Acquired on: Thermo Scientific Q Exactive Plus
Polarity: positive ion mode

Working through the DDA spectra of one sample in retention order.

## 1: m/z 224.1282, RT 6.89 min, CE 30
over 25%	93.0699 [C7H9+ (loss of C5H9NO3)]	165.0546 [C9H9O3+ (loss of C3H9N)]	224.1281 [C12H18NO3+ (precursor)]
5 to 25%	58.0657 [C3H8N+ (loss of C9H10O3)]	60.0814 [C3H10N+ (loss of C9H8O3)]	79.0546 [C6H7+ (loss of C6H11NO3)]	95.0490 [C6H7O+ (loss of C6H11NO2)]	121.0646 [C8H9O+ (loss of C4H9NO2)]	155.9748	177.9564	200.9725
up to 5%	84.0446 [C4H6NO+ (loss of C8H12O2)]	91.0544 [C7H7+ (loss of C5H11NO3)]	119.0490 [C8H7O+ (loss of C4H11NO2)]	156.9824	178.0851	181.0786
-> Ion formula C12H18NO3+; adduct and structure open. Estimated probability 1.00.

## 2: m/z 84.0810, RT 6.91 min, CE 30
over 25%	56.0501 [C3H6N+ (loss of C2H4)]	84.0810 [C5H10N+ (precursor)]
5 to 25%	67.0548 [C5H7+ (loss of NH3)]	67.9053	67.9093
up to 5%	55.0547 [C4H7+ (loss of CH3N)]	61.0841
-> Ion formula C5H10N+; adduct and structure open. Estimated probability 0.95.

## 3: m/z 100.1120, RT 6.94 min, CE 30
over 25%	56.0501 [C3H6N+ (loss of C3H8)]	82.0654
5 to 25%	55.0549 [C4H7+ (loss of C2H7N)]	72.0812 [C4H10N+ (loss of C2H4)]	83.0858 [C6H11+ (loss of NH3)]
up to 5%	57.0341	57.0704 [C4H9+ (loss of C2H5N)]	83.0494	100.1122 [C6H14N+ (precursor)]
-> Ion C6H14N+, likely [M+H]+ of C6H13N; structure open. Estimated probability 0.98.
Ranked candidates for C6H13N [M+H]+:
  Cyclohexylamine, NC1CCCCC1 (0.44)
  none of these (0.56)

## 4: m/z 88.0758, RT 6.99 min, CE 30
over 25%	70.0656 [C4H8N+ (loss of H2O)]	88.0757 [C4H10NO+ (precursor)]
5 to 25%	53.0392 [C4H5+ (loss of H2O + NH3)]	71.0496 [C4H7O+ (loss of NH3)]
up to 5%	61.0288	71.0132	86.0066
-> Ion C4H10NO+, likely [M+H]+ of C4H9NO; structure open. Estimated probability 0.95.
Ranked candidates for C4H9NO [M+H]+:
  3-iminobutan-2-ol, CC(=N)C(C)O (0.13)
  4-iminobutan-2-ol, CC(O)CC=N (0.08)
  4-iminobutan-1-ol, N=CCCCO (0.05)
  none of these (0.74)

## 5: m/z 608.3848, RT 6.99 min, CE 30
over 25%	89.0597 [C4H9O2+]	133.0857 [C6H13O3+]	547.3316
5 to 25%	87.0441 [C4H7O2+]	177.1120 [C8H17O4+]	548.3382	591.3560	608.3844 [C26H58NO14+ (precursor)]
up to 5%	107.0698	131.0700	221.1383 [C10H21O5+]	283.1759	327.2005	503.3053
-> Formula C26H54O14, ion [M+NH4]+. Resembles HO-PEG13-OH (OCCOCCOCCOCCOCCOCCOCCOCCOCCOCCOCCOCCOCCO) but not peak for peak; possibly an isomer.

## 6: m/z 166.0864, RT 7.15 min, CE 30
over 25%	120.0807 [C8H10N+ (loss of CH2O2)]
5 to 25%	142.9668	166.0856 [C9H12NO2+ (precursor)]
up to 5%	103.0542	107.0494	121.0842	131.0488	142.9782
-> Ion formula C9H12NO2+; adduct and structure open. Class: Carboxylic acids and derivatives. Estimated probability 1.00.

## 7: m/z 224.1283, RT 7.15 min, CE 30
over 25%	93.0698 [C7H9+ (loss of C5H9NO3)]	165.0545 [C9H9O3+ (loss of C3H9N)]	224.1280 [C12H18NO3+ (precursor)]
5 to 25%	58.0657 [C3H8N+ (loss of C9H10O3)]	60.0813 [C3H10N+ (loss of C9H8O3)]	79.0545 [C6H7+ (loss of C6H11NO3)]	121.0647 [C8H9O+ (loss of C4H9NO2)]	155.9745	177.9562	200.9728
up to 5%	57.0704 [C4H9+ (loss of C8H9NO3)]	91.0540 [C7H7+ (loss of C5H11NO3)]	102.9482	119.0492 [C8H7O+ (loss of C4H11NO2)]	132.9577	137.0522	156.9821	178.9898	179.9979	200.9907	200.9963	201.0238
-> Ion formula C12H18NO3+; adduct and structure open. Estimated probability 1.00.

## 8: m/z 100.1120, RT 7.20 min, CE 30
over 25%	56.0501 [C3H6N+ (loss of C3H8)]	82.0653
5 to 25%	55.0548 [C4H7+ (loss of C2H7N)]	68.0318	72.0812 [C4H10N+ (loss of C2H4)]	83.0857 [C6H11+ (loss of NH3)]
up to 5%	57.0340	57.0704	83.0494	100.1122 [C6H14N+ (precursor)]
-> Ion C6H14N+, likely [M+H]+ of C6H13N; structure open. Estimated probability 0.97.
Ranked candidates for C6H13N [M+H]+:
  Cyclohexylamine, NC1CCCCC1 (0.44)
  none of these (0.56)

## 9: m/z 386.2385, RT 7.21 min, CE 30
over 25%	73.0288 [C3H5O2+]
5 to 25%	59.0497 [C3H7O+]	87.0441 [C4H7O2+]	89.0597 [C4H9O2+]	133.0858 [C6H13O3+]	205.1067 [C9H17O5+ (loss of C7H19NO4)]	341.2165 [C15H33O8+ (loss of CH3NO)]	369.2125 [C16H33O9+ (loss of NH3)]	386.2401 [C16H36NO9+ (precursor)]
up to 5%	70.0657	72.0813	84.0811	86.0965	116.0707	117.0546	177.1120 [C8H17O4+]	180.1021	202.0457	216.1029	283.1753 [C12H27O7+ (loss of C4H9NO2)]	346.0290
-> Ion C16H36NO9+, likely [M+NH4]+ of C16H32O9; structure open. Class: Carboxylic acids and derivatives. Estimated probability 0.97.
Ranked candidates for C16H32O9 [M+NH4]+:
  COCCOCCOCCOCCOCCOCCOCCOC=O (0.43)
  none of these (0.57)

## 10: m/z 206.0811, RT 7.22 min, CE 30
over 25%	118.0650 [C8H8N+ from *c1c[nH]c2ccccc12]	130.0651 [C9H8N+ indolylmethyl (quinolinium)]	146.0600 [C9H8NO+ (loss of C2H4O2)]	160.0756 [C10H10NO+ (loss of CH2O2)]	170.0602 [C11H8NO+ (loss of 2 H2O)]	188.0706 [C11H10NO2+ (loss of H2O)]	206.0812 [C11H12NO3+ (precursor)]
5 to 25%	116.0524	132.0805 [C9H10N+ from *Cc1c[nH]c2ccccc12]	144.0806 [C10H10N+ (loss of CH2O3)]	189.0731
up to 5%	131.0710	160.1093	161.0795	191.2468
-> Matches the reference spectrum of Indolelactic acid. Formula C11H11NO3, ion [M+H]+, structure O=C(O)C(O)Cc1c[nH]c2ccccc12. Belongs to Organoheterocyclic compounds > Indoles and derivatives.

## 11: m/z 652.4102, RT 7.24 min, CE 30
over 25%	89.0598 [C4H9O2+]	133.0859 [C6H13O3+]
5 to 25%	67.9189	87.0440 [C4H7O2+]	177.1123 [C8H17O4+]	591.3582	635.3853 [C28H59O15+ (loss of NH3)]	652.4120 [C28H62NO15+ (precursor)]
up to 5%	70.0658	73.0651 [C4H9O+]	84.0814	86.0967	87.0393	129.8919	130.0863	131.0693 [C6H11O3+]	221.1393 [C10H21O5+]	272.3226	283.8765	327.1984	397.2444
-> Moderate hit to HO-PEG14-OH, OCCOCCOCCOCCOCCOCCOCCOCCOCCOCCOCCOCCOCCOCCO; C28H58O15 as [M+NH4]+. The formula is firmer than the structure.

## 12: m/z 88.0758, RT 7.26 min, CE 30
over 25%	70.0656 [C4H8N+ (loss of H2O)]	88.0757 [C4H10NO+ (precursor)]
5 to 25%	53.0392 [C4H5+ (loss of H2O + NH3)]	71.0496 [C4H7O+ (loss of NH3)]
up to 5%	86.0065
-> Ion C4H10NO+, likely [M+H]+ of C4H9NO; structure open. Estimated probability 0.95.
Ranked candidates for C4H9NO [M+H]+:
  3-iminobutan-2-ol, CC(=N)C(C)O (0.13)
  4-iminobutan-2-ol, CC(O)CC=N (0.08)
  4-iminobutan-1-ol, N=CCCCO (0.05)
  none of these (0.74)

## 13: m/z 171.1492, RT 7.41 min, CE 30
over 25%	72.0448 [C3H6NO+ (loss of C6H13N)]	89.0709 [C3H9N2O+ (loss of C6H10)]	171.1491 [C9H19N2O+ (precursor)]
5 to 25%	55.0549 [C4H7+ (loss of C5H12N2O)]	69.0704 [C5H9+ (loss of C4H10N2O)]	83.0857 [C6H11+ (loss of C3H8N2O)]	148.9769
up to 5%	111.0799	125.1326	166.9876
-> Ion C9H19N2O+, likely [M+H]+ of C9H18N2O; structure open. Estimated probability 0.89.
Ranked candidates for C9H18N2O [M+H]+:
  3-Cyclohexyl-1,1-dimethylurea, CN(C)C(=O)NC1CCCCC1 (0.28)
  none of these (0.72)

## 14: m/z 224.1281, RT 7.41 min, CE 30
over 25%	93.0698 [C7H9+ (loss of C5H9NO3)]	165.0545 [C9H9O3+ (loss of C3H9N)]	224.1281 [C12H18NO3+ (precursor)]
5 to 25%	58.0657 [C3H8N+ (loss of C9H10O3)]	60.0814 [C3H10N+ (loss of C9H8O3)]	67.9995	79.0546 [C6H7+ (loss of C6H11NO3)]	121.0647 [C8H9O+ (loss of C4H9NO2)]	155.9745	177.9559	200.9726
up to 5%	67.9955	74.0313	91.0542 [C7H7+ (loss of C5H11NO3)]	119.0489 [C8H7O+ (loss of C4H11NO2)]	156.9826	193.1162
-> Ion formula C12H18NO3+; adduct and structure open. Estimated probability 1.00.

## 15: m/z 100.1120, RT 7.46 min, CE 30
over 25%	56.0501 [C3H6N+ (loss of C3H8)]	82.0653
5 to 25%	55.0549 [C4H7+ (loss of C2H7N)]	72.0812 [C4H10N+ (loss of C2H4)]	83.0857 [C6H11+ (loss of NH3)]
up to 5%	57.0705	83.0493
-> Ion C6H14N+, likely [M+H]+ of C6H13N; structure open. Estimated probability 0.98.
Ranked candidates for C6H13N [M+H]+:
  Cyclohexylamine, NC1CCCCC1 (0.44)
  none of these (0.56)

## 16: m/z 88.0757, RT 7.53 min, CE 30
over 25%	70.0656 [C4H8N+ (loss of H2O)]	88.0757 [C4H10NO+ (precursor)]
5 to 25%	71.0496 [C4H7O+ (loss of NH3)]
up to 5%	53.0393 [C4H5+ (loss of H2O + NH3)]	61.0289	72.9984	86.0064
-> Ion C4H10NO+, likely [M+H]+ of C4H9NO; structure open. Estimated probability 0.96.
Ranked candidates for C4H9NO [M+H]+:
  3-iminobutan-2-ol, CC(=N)C(C)O (0.13)
  4-iminobutan-2-ol, CC(O)CC=N (0.08)
  4-iminobutan-1-ol, N=CCCCO (0.05)
  none of these (0.74)

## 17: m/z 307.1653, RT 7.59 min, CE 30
over 25%	138.0912 [C8H12NO+ (loss of C8H11NO3)]	164.0705 [C9H10NO2+ (loss of C7H13NO2)]	182.0808 [C9H12NO3+ (loss of C7H11NO)]
5 to 25%	100.0756 [C5H10NO+]	123.0440 [C7H7O2+ (loss of C9H16N2O2)]	124.0756 [C7H10NO+ (loss of C9H13NO3)]	126.0913 [C7H12NO+ (loss of C9H11NO3)]	136.0756 [C8H10NO+ (loss of C8H13NO3)]	152.0706 [C8H10NO2+ (loss of C8H13NO2)]	166.0861 [C9H12NO2+ (loss of C7H11NO2)]	170.0811 [C8H12NO3+ (loss of C8H11NO)]	191.0698 [C11H11O3+ (loss of C5H12N2O)]	289.1543 [C16H21N2O3+ (loss of H2O)]	307.1648 [C16H23N2O4+ (precursor)]
up to 5%	84.0448	84.0806 [C5H10N+]	86.0962	145.1674	160.0753	190.0571
-> Tentative composition C16H23N2O4+. Estimated probability 0.77.

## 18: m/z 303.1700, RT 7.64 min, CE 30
over 25%	180.1018 [C10H14NO2+ (loss of C7H9NO)]
5 to 25%	124.0756 [C7H10NO+ (loss of C10H13NO2)]	303.1692 [C17H23N2O3+ (precursor)]
up to 5%	89.0597	120.0808	138.0910	181.1051
-> Tentative composition C17H23N2O3+. Estimated probability 0.53.
